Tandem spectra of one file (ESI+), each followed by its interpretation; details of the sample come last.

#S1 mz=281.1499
124.076 0.8; 147.092 8.8 (C9H11N2+); 163.087 3.2 (C9H11N2O+); 165.066 1.3 (C8H9N2O2+); 165.102 4.6 (C9H13N2O+); 181.097 1.2 (C9H13N2O2+); 189.103 0.9 (C11H13N2O+ (loss of C3H8O3)); 193.134 1.0 (C11H17N2O+ (loss of C3H4O3)); 195.112 0.9 (C10H15N2O2+ (loss of C4H6O2)); 203.119 0.9; 207.114 0.8 (C11H15N2O2+ (loss of C3H6O2)); 217.134 1.7 (C13H17N2O+ (loss of CH2O2 + H2O)); 218.118 0.7; 219.116 0.7; 219.150 1.8 (C13H19N2O+ (loss of CH2O3)); 221.094 1.1; 221.129 0.9 (C12H17N2O2+ (loss of C2H4O2)); 231.114 1.3 (C13H15N2O2+ (loss of CH6O2)); 235.109 1.6; 235.144 2.2 (C13H19N2O2+ (loss of CH2O2)); 236.090 0.7; 237.123 1.1 (C12H17N2O3+ (loss of C2H4O)); 245.094 1.0; 245.129 11.9 (C14H17N2O2+ (loss of 2 H2O)); 246.113 0.8; 249.094 1.9; 249.124 3.0 (C13H17N2O3+ (loss of CH4O)); 263.104 4.7; 263.140 20.5 (C14H19N2O3+ (loss of H2O)); 263.177 1.0; 264.085 1.0; 264.125 2.1; 281.151 100.0 (C14H21N2O4+ precursor)
ID: The ion is C14H21N2O4+. Confidence 0.99. Observed at 43 s.

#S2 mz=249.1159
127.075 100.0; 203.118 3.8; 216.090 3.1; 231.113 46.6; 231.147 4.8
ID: No confident match or formula. Observed at 45 s.

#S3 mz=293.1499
83.049 0.9 (C5H7O+); 85.029 0.8 (C4H5O2+); 124.076 0.7; 136.062 0.7; 136.076 0.9 (C8H10NO+); 146.060 3.1 (C9H8NO+); 162.092 0.7; 164.921 1.4; 176.107 0.7; 202.087 0.8; 215.118 0.9 (C13H15N2O+ (loss of C2H6O3)); 217.135 0.7; 229.097 0.8 (C13H13N2O2+ (loss of C2H8O2)); 229.135 1.3; 230.082 0.9 (C13H12NO3+ (loss of C2H9NO)); 231.114 1.6 (C13H15N2O2+ (loss of C2H6O2)); 231.149 2.8 (C14H19N2O+ (loss of CH2O3)); 233.129 1.3 (C13H17N2O2+ (loss of C2H4O2)); 243.113 1.5 (C14H15N2O2+ (loss of CH6O2)); 247.109 2.1 (C13H15N2O3+ (loss of C2H6O)); 247.146 3.3; 248.095 1.5; 249.124 1.2 (C13H17N2O3+ (loss of C2H4O)); 249.161 2.1 (C14H21N2O2+ (loss of CO2)); 257.095 0.7; 257.130 1.3; 261.090 0.8; 261.124 7.0 (C14H17N2O3+ (loss of CH4O)); 265.155 0.7; 275.067 0.7; 275.104 5.9; 275.139 19.9 (C15H19N2O3+ (loss of H2O)); 275.175 0.9; 276.088 1.0; 276.125 1.2; 293.151 100.0 (C15H21N2O4+ precursor)
ID: The ion is C15H21N2O4+. Confidence 1.00. Observed at 45 s.

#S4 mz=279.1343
81.070 1.2 (C6H9+); 91.054 1.3 (C7H7+); 119.086 1.6 (C9H11+); 131.071 1.4 (C6H11O3+); 135.081 1.2 (C9H11O+); 136.076 1.1 (C8H10NO+); 146.060 1.8 (C9H8NO+); 147.092 22.3 (C9H11N2+); 149.024 17.2 (C8H5O3+); 163.087 14.6 (C9H11N2O+); 190.086 1.9 (C11H12NO2+ (loss of C3H7NO2)); 190.123 1.1 (C12H16NO+ (loss of C2H3NO3)); 194.081 1.3 (C10H12NO3+ (loss of C4H7NO)); 216.066 1.2 (C12H10NO3+ (loss of C2H9NO)); 216.102 2.5 (C13H14NO2+ (loss of CH5NO2)); 217.098 1.7 (C12H13N2O2+ (loss of C2H6O2)); 217.135 2.4; 218.119 1.1; 219.115 2.4; 229.098 2.6 (C13H13N2O2+ (loss of CH6O2)); 233.093 1.3 (C12H13N2O3+ (loss of C2H6O)); 233.131 3.5; 234.076 1.2 (C12H12NO4+ (loss of C2H7N)); 234.113 1.7 (C13H16NO3+ (loss of CH3NO)); 235.108 1.2 (C12H15N2O3+ (loss of C2H4O)); 235.145 3.9 (C13H19N2O2+ (loss of CO2)); 243.113 2.8 (C14H15N2O2+ (loss of 2 H2O)); 247.072 1.6; 247.108 6.5 (C13H15N2O3+ (loss of CH4O)); 247.144 2.0; 261.088 5.8; 261.124 23.9 (C14H17N2O3+ (loss of H2O)); 261.160 4.5; 262.071 1.2; 262.108 4.0 (C14H16NO4+ (loss of NH3)); 279.136 100.0 (C14H19N2O4+ precursor)
ID: Likely formula C14H18N2O4 ([M+H]+, ion C14H19N2O4+). Confidence 0.78. Observed at 46 s.

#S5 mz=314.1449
85.029 28.1 (C4H5O2+); 87.044 13.5 (C4H7O2+); 97.029 46.0 (C5H5O2+); 99.044 5.6 (C5H7O2+); 103.039 6.7 (C4H7O3+); 109.029 4.0; 111.044 5.0 (C6H7O2+); 115.039 49.4 (C5H7O3+); 117.055 6.9 (C5H9O3+); 123.044 3.1; 127.039 6.0 (C6H7O3+); 129.055 4.9 (C6H9O3+); 133.050 100.0 (C5H9O4+); 136.062 4.0; 139.039 6.0 (C7H7O3+); 145.050 3.1; 147.065 3.2; 150.077 3.4; 151.039 3.1; 157.050 3.9; 169.050 9.5 (C8H9O4+); 187.061 5.1 (C8H11O5+); 211.060 9.2 (C10H11O5+); 229.071 8.7 (C10H13O6+ (loss of CH11NO3)); 247.081 10.2 (C10H15O7+ (loss of CH9NO2)); 265.092 15.1 (C10H17O8+ (loss of CH7NO))
ID: Likely formula C11H20O9 ([M+NH4]+, ion C11H24NO9+). Confidence 0.98. Observed at 55 s.

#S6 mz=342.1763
83.049 26.8 (C5H7O+); 85.029 75.9 (C4H5O2+); 85.065 11.6 (C5H9O+); 87.044 34.1 (C4H7O2+); 95.049 17.8 (C6H7O+); 97.029 50.8 (C5H5O2+); 99.044 35.5 (C5H7O2+); 101.060 28.2 (C5H9O2+); 109.029 11.4 (C6H5O2+); 111.044 43.1 (C6H7O2+); 113.060 17.8 (C6H9O2+); 114.055 14.3; 115.039 24.0 (C5H7O3+); 125.060 12.1 (C7H9O2+); 127.039 51.0 (C6H7O3+); 129.055 49.5 (C6H9O3+); 140.107 14.4; 142.087 100.0; 145.050 21.8 (C6H9O4+); 147.065 12.4 (C6H11O4+); 169.049 11.1 (C8H9O4+); 175.061 11.6 (C7H11O5+); 201.160 13.0; 217.086 11.9; 233.081 14.6; 260.093 12.9; 261.076 16.2; 278.103 17.2; 279.092 11.1; 306.098 19.2; 307.085 23.2; 307.120 24.9; 324.108 36.7; 324.181 18.0; 325.098 34.4; 325.136 27.8
ID: The ion is C13H28NO9+. Confidence 0.94. Observed at 57 s.

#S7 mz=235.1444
83.049 1.9 (C5H7O+); 95.049 2.0 (C6H7O+); 97.029 3.2 (C5H5O2+); 97.065 1.1 (C6H9O+); 99.044 1.1 (C5H7O2+); 101.060 1.0 (C5H9O2+); 111.044 4.8 (C6H7O2+); 112.076 1.1 (C6H10NO+); 113.023 1.9; 113.060 1.8 (C6H9O2+); 116.071 1.1 (C5H10NO2+); 125.060 1.3 (C7H9O2+); 129.055 1.0; 130.065 3.2 (C9H8N+); 139.039 1.1; 143.070 1.1; 146.060 4.9 (C9H8NO+ (loss of C4H11NO)); 148.040 9.1 (C8H6NO2+ (loss of C5H13N)); 158.060 1.7 (C10H8NO+ (loss of C3H11NO)); 171.065 1.1; 172.097 1.9; 175.111 1.1 (C12H15O+ (loss of CH4N2O)); 176.071 23.1 (C10H10NO2+ (loss of C3H9N)); 179.106 1.2 (C11H15O2+ (loss of C2H4N2)); 189.103 1.8 (C11H13N2O+ (loss of C2H6O)); 190.107 2.6; 190.122 1.1 (C12H16NO+ (loss of CH3NO)); 191.119 1.8 (C11H15N2O+ (loss of C2H4O)); 193.097 1.0 (C10H13N2O2+ (loss of C3H6)); 203.082 1.2; 203.118 1.2 (C12H15N2O+ (loss of CH4O)); 207.114 1.2; 217.098 6.9; 217.134 6.5 (C13H17N2O+ (loss of H2O)); 218.081 1.1; 235.145 100.0 (C13H19N2O2+ precursor)
ID: Best ion formula, uncertain: C13H19N2O2+. Confidence 0.54. Observed at 60 s.

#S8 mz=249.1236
87.044 2.3; 127.039 2.1; 127.076 60.9 (C7H11O2+); 187.123 1.9; 199.027 4.8; 203.119 5.1 (C12H15N2O+ (loss of CH2O2)); 205.134 3.3 (C12H17N2O+ (loss of CO2)); 216.090 2.0; 217.097 1.9; 231.076 2.3; 231.113 47.6 (C13H15N2O2+ (loss of H2O)); 231.147 3.2; 232.097 1.9; 249.125 100.0 (C13H17N2O3+ precursor)
ID: Likely formula C13H16N2O3 ([M+H]+, ion C13H17N2O3+). Confidence 0.88. Observed at 60 s.
Structure candidates for C13H16N2O3 [M+H]+, most likely first: Cc1c(N)c(O)c2c(C)c3n(c2c1O)CCC3O: 5%; Cc1c(CO)c2c(n1C)C(=O)C=C(N(C)C)C2=O: 5%; CC1=C(N2CC2)C(=O)C(CCO)=C(N2CC2)C1=O: 3%; other: 87%

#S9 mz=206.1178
85.029 0.5 (C4H5O2+); 97.028 0.6 (C5H5O2+); 99.044 2.0 (C5H7O2+); 111.044 0.7 (C6H7O2+ (loss of C6H9N)); 114.055 1.6 (C5H8NO2+ (loss of C7H8)); 118.086 12.6 (C5H12NO2+ (loss of C7H4)); 128.071 0.6 (C6H10NO2+ (loss of C6H6)); 132.081 0.7 (C9H10N+ (loss of C3H6O2)); 133.089 0.8; 146.097 1.3 (C10H12N+ (loss of C2H4O2)); 156.066 1.8; 160.112 2.1 (C11H14N+ (loss of CH2O2)); 171.065 0.6; 174.078 0.9; 174.113 0.7; 188.107 4.3 (C12H14NO+ (loss of H2O)); 188.143 0.5; 206.118 100.0 (C12H16NO2+ precursor)
ID: The ion is C12H16NO2+. Confidence 0.97. Observed at 61 s.

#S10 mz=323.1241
83.050 3.2 (C5H7O+); 85.028 3.9 (C4H5O2+); 97.029 4.1 (C5H5O2+); 99.044 3.3 (C5H7O2+); 109.065 3.0 (C7H9O+); 110.060 4.2 (C6H8NO+); 127.039 3.7 (C6H7O3+); 138.055 3.0 (C7H8NO2+); 140.071 3.6 (C7H10NO2+); 158.081 8.5 (C7H12NO3+); 161.096 3.2 (C11H13O+); 180.114 3.5 (C11H16O2+•); 219.149 7.1; 242.083 3.1; 245.094 3.1; 259.108 4.9 (C14H15N2O3+ (loss of CH2O2 + H2O)); 260.093 3.1 (C14H14NO4+ (loss of CH5NO2)); 261.123 8.9 (C14H17N2O3+ (loss of CH2O3)); 261.154 6.4; 262.109 3.8; 263.104 7.0 (C13H15N2O4+ (loss of C2H4O2)); 273.089 3.1; 273.123 5.5; 277.119 11.4 (C14H17N2O4+ (loss of CH2O2)); 279.134 3.4 (C14H19N2O4+ (loss of CO2)); 287.103 10.0 (C15H15N2O4+ (loss of 2 H2O)); 287.138 3.9; 288.087 4.6 (C15H14NO5+ (loss of H2O + NH3)); 291.097 10.9 (C14H15N2O5+ (loss of CH4O)); 295.129 3.2 (C14H19N2O5+ (loss of CO)); 305.076 4.5; 305.114 33.0 (C15H17N2O5+ (loss of H2O)); 305.150 19.3; 306.097 9.3 (C15H16NO6+ (loss of NH3)); 306.142 4.8; 323.125 100.0 (C15H19N2O6+ precursor)
ID: The ion is C15H19N2O6+. Confidence 0.99. Observed at 62 s.

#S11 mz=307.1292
83.049 1.5 (C5H7O+); 84.081 2.4 (C5H10N+); 85.029 2.1 (C4H5O2+); 95.049 1.5 (C6H7O+); 99.044 1.4 (C5H7O2+); 109.065 1.3 (C7H9O+); 110.060 1.1 (C6H8NO+); 111.044 1.6 (C6H7O2+); 113.060 1.2 (C6H9O2+); 115.039 1.2 (C5H7O3+); 126.022 1.3; 127.039 1.1 (C6H7O3+); 137.060 1.5 (C8H9O2+); 140.071 2.0 (C7H10NO2+); 162.091 1.7 (C10H12NO+); 165.055 1.7 (C9H9O3+); 168.065 1.1 (C8H10NO3+); 215.139 1.5; 229.098 1.3 (C13H13N2O2+ (loss of C2H6O3)); 243.113 1.5 (C14H15N2O2+ (loss of CH2O2 + H2O)); 243.171 1.7; 245.129 3.4 (C14H17N2O2+ (loss of CH2O3)); 247.108 1.3 (C13H15N2O3+ (loss of C2H4O2)); 261.087 1.3 (C13H13N2O4+ (loss of C2H6O)); 261.124 5.9 (C14H17N2O3+ (loss of CH2O2)); 263.140 3.5 (C14H19N2O3+ (loss of CO2)); 263.176 7.8; 271.108 2.5 (C15H15N2O3+ (loss of 2 H2O)); 275.104 1.7; 275.139 2.6; 289.082 3.4; 289.119 16.9 (C15H17N2O4+ (loss of H2O)); 289.156 3.8; 290.069 2.6; 290.105 2.3; 307.130 100.0 (C15H19N2O5+ precursor)
ID: The ion is C15H19N2O5+. Confidence 1.00. Observed at 64 s.

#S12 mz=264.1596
85.029 0.8 (C4H5O2+); 88.039 1.0 (C3H6NO2+); 95.049 0.9 (C6H7O+); 98.060 0.7 (C5H8NO+); 109.065 0.7 (C7H9O+); 111.044 1.0 (C6H7O2+); 113.060 0.7 (C6H9O2+); 124.076 0.8 (C7H10NO+); 127.039 0.6 (C6H7O3+); 134.081 0.7 (C5H12NO3+); 137.060 0.7 (C8H9O2+); 144.066 14.6 (C6H10NO3+); 158.060 0.8; 174.127 0.6 (C12H16N+ (loss of C3H6O3)); 176.106 0.6; 178.086 0.7 (C10H12NO2+ (loss of C5H10O)); 190.071 1.8; 190.123 1.0 (C12H16NO+ (loss of C3H6O2)); 196.097 0.9 (C10H14NO3+ (loss of C5H8)); 200.107 0.8 (C13H14NO+ (loss of C2H8O2)); 201.091 1.0 (C13H13O2+ (loss of C2H9NO)); 202.123 1.1 (C13H16NO+ (loss of C2H6O2)); 204.102 1.1 (C12H14NO2+ (loss of C3H8O)); 211.097 0.8; 218.082 0.7; 218.118 2.2 (C13H16NO2+ (loss of C2H6O)); 219.113 0.6; 220.096 0.7; 220.132 1.6; 228.102 0.7; 229.071 0.8; 232.097 1.1; 246.112 7.1; 246.151 1.6; 247.096 4.1; 264.160 100.0 (C15H22NO3+ precursor)
ID: The ion is C15H22NO3+. Confidence 0.94. Observed at 67 s.

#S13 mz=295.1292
85.029 2.8 (C4H5O2+); 91.054 2.8 (C7H7+); 93.070 4.7 (C7H9+); 110.060 3.8 (C6H8NO+); 111.044 3.1 (C6H7O2+); 124.076 2.6 (C7H10NO+); 126.055 6.5 (C6H8NO2+); 136.075 4.0 (C8H10NO+); 138.055 3.0 (C7H8NO2+); 145.102 2.4 (C11H13+); 152.071 2.6 (C8H10NO2+); 168.066 7.5 (C8H10NO3+); 182.081 2.7 (C9H12NO3+); 200.091 2.4 (C9H14NO4+ (loss of C5H5NO)); 218.101 6.7; 221.117 2.8 (C13H17O3+ (loss of CH2N2O2)); 222.120 2.7; 231.115 7.7; 232.098 2.6; 233.129 4.3 (C13H17N2O2+ (loss of CH2O3)); 235.108 3.2 (C12H15N2O3+ (loss of C2H4O2)); 249.088 2.9 (C12H13N2O4+ (loss of C2H6O)); 249.125 7.5 (C13H17N2O3+ (loss of CH2O2)); 250.108 2.9 (C13H16NO4+ (loss of CH3NO)); 250.145 2.7; 251.139 2.4 (C13H19N2O3+ (loss of CO2)); 259.108 6.9 (C14H15N2O3+ (loss of 2 H2O)); 260.092 3.2 (C14H14NO4+ (loss of H2O + NH3)); 263.104 2.6 (C13H15N2O4+ (loss of CH4O)); 263.140 3.4; 277.082 7.8; 277.119 28.5 (C14H17N2O4+ (loss of H2O)); 277.154 7.6; 277.193 3.4; 278.100 5.6; 295.130 100.0 (C14H19N2O5+ precursor)
ID: The ion is C14H19N2O5+. Confidence 1.00. Observed at 68 s.

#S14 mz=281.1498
97.029 1.0 (C5H5O2+); 107.086 0.9 (C8H11+); 109.065 1.0 (C7H9O+); 112.076 0.9 (C6H10NO+); 120.081 1.2 (C8H10N+); 123.080 1.2 (C8H11O+); 127.039 1.1 (C6H7O3+); 136.076 1.6 (C8H10NO+); 147.092 1.1 (C9H11N2+); 152.071 1.0 (C8H10NO2+); 163.087 1.7 (C9H11N2O+); 165.103 1.1 (C9H13N2O+); 174.091 1.2 (C11H12NO+); 181.097 0.9 (C9H13N2O2+); 189.103 1.2 (C11H13N2O+ (loss of C3H8O3)); 191.118 1.5 (C11H15N2O+ (loss of C3H6O3)); 192.102 1.7 (C11H14NO2+ (loss of C3H7NO2)); 193.098 1.7 (C10H13N2O2+ (loss of C4H8O2)); 202.086 1.0 (C12H12NO2+ (loss of C2H9NO2)); 218.081 1.6 (C12H12NO3+ (loss of C2H9NO)); 219.113 2.4 (C12H15N2O2+ (loss of C2H6O2)); 219.150 0.9 (C13H19N2O+ (loss of CH2O3)); 220.097 1.4 (C12H14NO3+ (loss of C2H7NO)); 235.109 3.1 (C12H15N2O3+ (loss of C2H6O)); 235.145 1.4 (C13H19N2O2+ (loss of CH2O2)); 236.092 1.8 (C12H14NO4+ (loss of C2H7N)); 236.128 1.0 (C13H18NO3+ (loss of CH3NO)); 237.123 1.5 (C12H17N2O3+ (loss of C2H4O)); 245.092 1.5; 245.129 12.7 (C14H17N2O2+ (loss of 2 H2O)); 263.067 1.5; 263.103 11.3; 263.139 17.5 (C14H19N2O3+ (loss of H2O)); 264.086 2.9; 264.127 1.9; 281.151 100.0 (C14H21N2O4+ precursor)
ID: The ion is C14H21N2O4+. Confidence 0.95. Observed at 72 s.

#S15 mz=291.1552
83.049 4.0 (C5H7O+); 85.029 3.3; 88.076 16.5 (C4H10NO+); 95.049 4.3 (C6H7O+); 99.044 6.2 (C5H7O2+); 110.060 3.9; 131.086 3.3; 137.071 27.7 (C7H9N2O+); 138.055 4.0 (C7H8NO2+); 139.075 3.1; 151.087 10.6 (C8H11N2O+); 169.097 81.1 (C8H13N2O2+); 170.081 4.5 (C8H12NO3+); 179.082 81.6 (C9H11N2O2+); 181.097 19.5 (C9H13N2O2+); 193.097 100.0 (C10H13N2O2+ (loss of C2H10O4)); 204.106 3.2; 211.108 39.1 (C10H15N2O3+ (loss of C2H8O3)); 229.133 4.2; 230.118 5.3; 231.113 9.7; 231.135 8.0; 244.134 10.4; 245.131 9.6; 246.055 9.9; 246.114 3.5; 247.108 5.7; 247.146 6.4; 249.145 46.8 (C10H21N2O5+ (loss of C2H2O)); 249.168 4.0; 259.108 8.1; 273.088 5.6; 273.123 21.1; 273.163 15.5; 274.106 3.7; 274.144 8.0
ID: Likely formula C12H22N2O6 ([M+H]+, ion C12H23N2O6+). Confidence 0.94. Observed at 74 s.

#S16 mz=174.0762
82.029 3.9; 86.060 15.2 (C4H8NO+ (loss of C3H4O3)); 88.076 9.4 (C4H10NO+ (loss of C3H2O3)); 96.045 20.5 (C5H6NO+ (loss of C2H6O3)); 98.060 4.0 (C5H8NO+ (loss of C2H4O3)); 100.039 30.8 (C4H6NO2+ (loss of C3H6O2)); 114.055 23.8 (C5H8NO2+ (loss of C2H4O2)); 115.039 3.0; 128.071 91.8 (C6H10NO2+ (loss of CH2O2)); 132.066 100.0 (C5H10NO3+ (loss of C2H2O)); 142.050 31.0 (C6H8NO3+ (loss of CH4O)); 156.066 28.7 (C7H10NO3+ (loss of H2O)); 174.076 15.6 (C7H12NO4+ precursor)
ID: Likely formula C7H11NO4 ([M+H]+, ion C7H12NO4+). Confidence 1.00. Observed at 75 s.

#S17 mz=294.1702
84.081 2.4 (C5H10N+); 88.076 1.1 (C4H10NO+); 99.044 0.9 (C5H7O2+); 120.081 1.6 (C8H10N+); 124.076 1.0 (C7H10NO+); 136.076 1.0 (C8H10NO+); 147.076 1.0; 161.096 3.8 (C11H13O+); 162.092 1.1 (C10H12NO+); 165.055 1.9 (C9H9O3+); 166.123 1.5 (C10H16NO+); 174.113 1.8 (C8H16NO3+); 179.106 1.0 (C11H15O2+); 203.107 3.8 (C13H15O2+ (loss of C3H9NO2)); 212.092 1.1 (C10H14NO4+ (loss of C6H10)); 220.097 1.0 (C12H14NO3+ (loss of C4H10O)); 221.118 9.5 (C13H17O3+ (loss of C3H7NO)); 230.082 1.3; 232.133 1.1 (C14H18NO2+ (loss of C2H6O2)); 234.112 1.2 (C13H16NO3+ (loss of C3H8O)); 234.150 1.2 (C14H20NO2+ (loss of C2H4O2)); 248.092 1.2; 248.128 1.1 (C14H18NO3+ (loss of C2H6O)); 248.167 0.9; 249.087 1.1; 249.124 1.9; 258.113 1.2; 258.151 1.0; 266.102 1.1; 276.086 1.3; 276.122 4.8; 276.160 1.9 (C16H22NO3+ (loss of H2O)); 276.196 1.6; 277.118 3.3; 277.146 1.0; 294.171 100.0 (C16H24NO4+ precursor)
ID: The ion is C16H24NO4+. Confidence 0.98. Observed at 76 s.

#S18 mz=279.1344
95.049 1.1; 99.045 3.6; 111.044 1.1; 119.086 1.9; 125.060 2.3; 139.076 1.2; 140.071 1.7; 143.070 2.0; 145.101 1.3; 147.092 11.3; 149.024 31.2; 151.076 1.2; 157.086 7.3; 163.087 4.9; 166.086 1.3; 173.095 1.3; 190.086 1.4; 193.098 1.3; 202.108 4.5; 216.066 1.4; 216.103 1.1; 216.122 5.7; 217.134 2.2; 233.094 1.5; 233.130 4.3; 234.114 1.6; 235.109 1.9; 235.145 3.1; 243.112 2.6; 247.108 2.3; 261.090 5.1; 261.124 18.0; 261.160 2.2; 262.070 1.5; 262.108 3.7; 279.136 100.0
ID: No confident match or formula. Observed at 77 s.

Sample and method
Source given for the study: Ocean Environmental Samples
Mass spectrometer: Q Exactive
Study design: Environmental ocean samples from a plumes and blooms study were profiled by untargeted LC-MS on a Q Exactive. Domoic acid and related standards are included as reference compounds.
Method: Q Exactive LC-MS
Project: 220420 PlumesBlooms EnvMetabOrbi
